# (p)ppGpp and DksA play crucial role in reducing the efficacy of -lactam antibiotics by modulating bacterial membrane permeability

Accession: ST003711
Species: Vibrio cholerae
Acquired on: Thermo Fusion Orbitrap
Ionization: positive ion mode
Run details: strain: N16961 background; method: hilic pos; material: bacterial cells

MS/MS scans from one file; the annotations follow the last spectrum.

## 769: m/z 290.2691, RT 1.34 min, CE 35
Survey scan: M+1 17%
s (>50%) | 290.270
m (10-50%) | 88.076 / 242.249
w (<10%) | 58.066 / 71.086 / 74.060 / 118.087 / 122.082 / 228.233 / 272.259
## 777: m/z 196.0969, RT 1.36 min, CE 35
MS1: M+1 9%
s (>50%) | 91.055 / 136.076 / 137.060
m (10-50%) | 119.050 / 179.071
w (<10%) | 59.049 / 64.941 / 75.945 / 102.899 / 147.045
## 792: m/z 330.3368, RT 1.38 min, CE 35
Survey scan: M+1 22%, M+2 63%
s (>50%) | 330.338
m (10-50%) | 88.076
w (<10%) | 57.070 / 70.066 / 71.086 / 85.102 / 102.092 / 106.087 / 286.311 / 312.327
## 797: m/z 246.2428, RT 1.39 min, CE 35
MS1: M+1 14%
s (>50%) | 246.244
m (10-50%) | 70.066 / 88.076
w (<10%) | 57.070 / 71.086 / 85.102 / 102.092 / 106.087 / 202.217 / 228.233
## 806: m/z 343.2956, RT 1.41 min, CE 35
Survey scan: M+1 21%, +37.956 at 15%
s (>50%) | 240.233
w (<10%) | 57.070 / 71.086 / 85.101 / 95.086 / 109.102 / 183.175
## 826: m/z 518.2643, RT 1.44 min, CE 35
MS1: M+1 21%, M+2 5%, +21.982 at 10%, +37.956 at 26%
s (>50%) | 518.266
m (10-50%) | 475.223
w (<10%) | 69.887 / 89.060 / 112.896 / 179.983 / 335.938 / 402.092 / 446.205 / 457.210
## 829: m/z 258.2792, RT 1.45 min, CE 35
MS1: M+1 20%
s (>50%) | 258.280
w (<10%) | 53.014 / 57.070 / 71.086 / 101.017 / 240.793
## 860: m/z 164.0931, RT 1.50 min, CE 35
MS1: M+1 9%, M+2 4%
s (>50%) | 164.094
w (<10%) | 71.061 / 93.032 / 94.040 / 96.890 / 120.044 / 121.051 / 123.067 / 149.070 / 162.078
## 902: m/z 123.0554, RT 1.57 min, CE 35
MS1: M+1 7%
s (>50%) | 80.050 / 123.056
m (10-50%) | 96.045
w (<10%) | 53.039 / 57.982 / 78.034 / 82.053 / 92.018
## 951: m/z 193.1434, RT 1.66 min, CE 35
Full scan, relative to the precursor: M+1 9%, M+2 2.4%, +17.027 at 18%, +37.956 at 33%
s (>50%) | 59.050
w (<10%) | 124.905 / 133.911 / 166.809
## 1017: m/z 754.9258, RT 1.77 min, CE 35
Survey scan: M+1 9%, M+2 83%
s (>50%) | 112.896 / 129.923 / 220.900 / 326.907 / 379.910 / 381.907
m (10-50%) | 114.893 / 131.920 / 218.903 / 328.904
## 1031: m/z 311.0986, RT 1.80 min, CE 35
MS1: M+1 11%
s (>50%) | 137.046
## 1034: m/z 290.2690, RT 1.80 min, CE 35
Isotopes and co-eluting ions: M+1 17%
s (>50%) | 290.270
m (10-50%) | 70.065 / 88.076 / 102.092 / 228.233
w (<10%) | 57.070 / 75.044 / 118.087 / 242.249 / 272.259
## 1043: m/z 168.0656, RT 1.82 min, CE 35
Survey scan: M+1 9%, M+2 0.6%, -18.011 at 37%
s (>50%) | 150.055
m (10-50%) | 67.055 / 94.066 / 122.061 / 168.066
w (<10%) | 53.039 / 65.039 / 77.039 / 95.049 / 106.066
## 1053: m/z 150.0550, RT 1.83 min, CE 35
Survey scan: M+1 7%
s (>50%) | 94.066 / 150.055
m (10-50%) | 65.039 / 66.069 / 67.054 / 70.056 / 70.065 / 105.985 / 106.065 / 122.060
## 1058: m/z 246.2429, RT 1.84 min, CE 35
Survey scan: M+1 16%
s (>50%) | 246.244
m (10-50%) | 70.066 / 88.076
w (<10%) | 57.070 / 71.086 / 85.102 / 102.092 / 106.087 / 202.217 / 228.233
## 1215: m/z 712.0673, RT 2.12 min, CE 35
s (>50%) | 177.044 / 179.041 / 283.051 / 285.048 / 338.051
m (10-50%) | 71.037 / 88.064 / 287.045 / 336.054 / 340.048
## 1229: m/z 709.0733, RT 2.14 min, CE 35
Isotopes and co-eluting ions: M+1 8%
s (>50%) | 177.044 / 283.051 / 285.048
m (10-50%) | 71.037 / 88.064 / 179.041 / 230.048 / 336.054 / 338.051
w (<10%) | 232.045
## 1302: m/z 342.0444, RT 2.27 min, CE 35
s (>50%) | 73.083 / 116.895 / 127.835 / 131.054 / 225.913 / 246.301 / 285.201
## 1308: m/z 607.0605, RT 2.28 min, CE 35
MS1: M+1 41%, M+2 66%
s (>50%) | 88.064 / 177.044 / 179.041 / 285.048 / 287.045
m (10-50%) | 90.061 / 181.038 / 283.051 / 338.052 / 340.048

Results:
769 (290.2691): Tentative composition C16H36NO3+.
Annotated peaks: 58.066 C3H8N+; 71.086 C5H11+; 74.060 C3H8NO+; 88.076 C4H10NO+; 118.087 C5H12NO2+; 122.082 C4H12NO3+; 228.233 C14H30NO+; 242.249 C15H32NO+; 272.259 C16H34NO2+; 290.270 C16H36NO3+ (precursor)
777 (196.0969): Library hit: Tyrosine methyl ester; C10H13NO3; [M+H]+; COC(=O)C(N)Cc1ccc(O)cc1. (Organic acids and derivatives > Carboxylic acids and derivatives).
Annotated peaks: 91.055 C7H7+ benzyl/tropylium; 119.050 C8H7O+; 136.076 C8H10NO+ tyrosine immonium; 137.060 C8H9O2+; 147.045 C9H7O2+; 179.071 C10H11O3+
792 (330.3368): Level 3: related to the [M+H]+ ion of Lauryldiethanolamine, CCCCCCCCCCCCN(CCO)CCO, with +C4H8 (+56.0626 Da). 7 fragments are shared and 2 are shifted. Likely C20H43NO2, observed as [M+H]+. Suggests C4H8 more (longer chain).
Annotated peaks: 57.070 C4H9+; 70.066 C4H8N+; 71.086 C5H11+; 85.102 C6H13+; 88.076 C4H10NO+; 102.092 C5H12NO+; 106.087 C4H12NO2+; 286.311 C18H40NO+; 312.327 C20H42NO+; 330.338 C20H44NO2+ (precursor)
797 (246.2428): Ion formula C14H32NO2+; adduct and structure open.
Annotated peaks: 57.070 C4H9+; 71.086 C5H11+; 85.102 C6H13+; 202.217 C12H28NO+; 228.233 C14H30NO+; 246.244 C14H32NO2+ (precursor)
806 (343.2956): Lauramidopropyl betaine, C19H39N2O3, [M]+, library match (level 2). SMILES CCCCCCCCCCCC(=O)NCCC[N+](C)(C)CC(=O)O Chain, branch and double-bond positions are not determined. Belongs to Organic acids and derivatives / Carboxylic acids and derivatives.
Annotated peaks: 57.070 C4H9+; 71.086 C5H11+; 85.101 C6H13+; 95.086 C7H11+; 109.102 C8H13+; 240.233 C15H30NO+
826 (518.2643): [M+K]+ of LPE 18:1, C23H46NO7P. Another ion of the same compound would help confirm this. (p = 0.91).
Annotated peaks: 89.060 C4H9O2+; 179.983 C2H8KNO4P+; 475.223 C21H41KO7P+; 518.266 C23H46KNO7P+ (precursor)
829 (258.2792): Ion formula C16H36NO+; adduct and structure open. (p = 0.93).
Annotated peaks: 57.070 C4H9+; 71.086 C5H11+; 258.280 C16H36NO+ (precursor)
860 (164.0931): [M+H]+, C7H9N5, CN(C)c1ncnc2nc[nH]c12, 6-dimethylaminopurine [level 2]. Class: Organoheterocyclic compounds > Imidazopyrimidines.
Annotated peaks: 71.061 C3H7N2+; 94.040 C4H4N3+; 120.044 C5H4N4+•; 121.051 C5H5N4+; 123.067 C5H7N4+; 149.070 C6H7N5+•; 164.094 C7H10N5+ (precursor)
902 (123.0554): Ion formula C6H7N2O+; adduct and structure open. Class: Pyridines and derivatives.
Annotated peaks: 53.039 C4H5+; 78.034 C5H4N+; 80.050 C5H6N+; 96.045 C5H6NO+; 123.056 C6H7N2O+ (precursor)
951 (193.1434): Ion formula C9H21O4+; adduct and structure open. (p = 0.96).
Annotated peaks: 59.050 C3H7O+
1017 (754.9258): Not annotated.
1031 (311.0986): Likely formula C12H14N4O6 ([M+H]+, ion C12H15N4O6+). Class: Purine nucleosides.
Chance of each structure for C12H14N4O6 [M+H]+: CC(=O)OCC1OC(n2cnc3c(=O)[nH]cnc32)C(O)C1O: 28%; none of these: 72%
Annotated peaks: 137.046 C5H5N4O+
1034 (290.2690): Ion formula C16H36NO3+; adduct and structure open.
Annotated peaks: 57.070 C4H9+; 70.065 C4H8N+; 75.044 C3H7O2+; 88.076 C4H10NO+; 102.092 C5H12NO+; 118.087 C5H12NO2+; 228.233 C14H30NO+; 242.249 C15H32NO+; 272.259 C16H34NO2+; 290.270 C16H36NO3+ (precursor)
1043 (168.0656): Likely formula C8H9NO3 ([M+H]+, ion C8H10NO3+). Class: Pyridines and derivatives.
Chance of each structure for C8H9NO3 [M+H]+: Pyridoxal, Cc1ncc(CO)c(C=O)c1O: 15%; none of these: 85%
Annotated peaks: 65.039 C5H5+; 67.055 C5H7+; 94.066 C6H8N+; 106.066 C7H8N+; 122.061 C7H8NO+; 150.055 C8H8NO2+; 168.066 C8H10NO3+ (precursor)
1053 (150.0550): Ion formula C8H8NO2+; adduct and structure open. Class: Pyridines and derivatives.
Annotated peaks: 65.039 C5H5+; 67.054 C5H7+; 94.066 C6H8N+; 106.065 C7H8N+; 122.060 C7H8NO+; 150.055 C8H8NO2+ (precursor)
1058 (246.2429): Ion formula C14H32NO2+; adduct and structure open.
Annotated peaks: 57.070 C4H9+; 71.086 C5H11+; 85.102 C6H13+; 202.217 C12H28NO+; 228.233 C14H30NO+; 246.244 C14H32NO2+ (precursor)
1215 (712.0673): Unknown.
1229 (709.0733): Unknown.
1302 (342.0444): Not annotated.
1308 (607.0605): No confident match or formula.
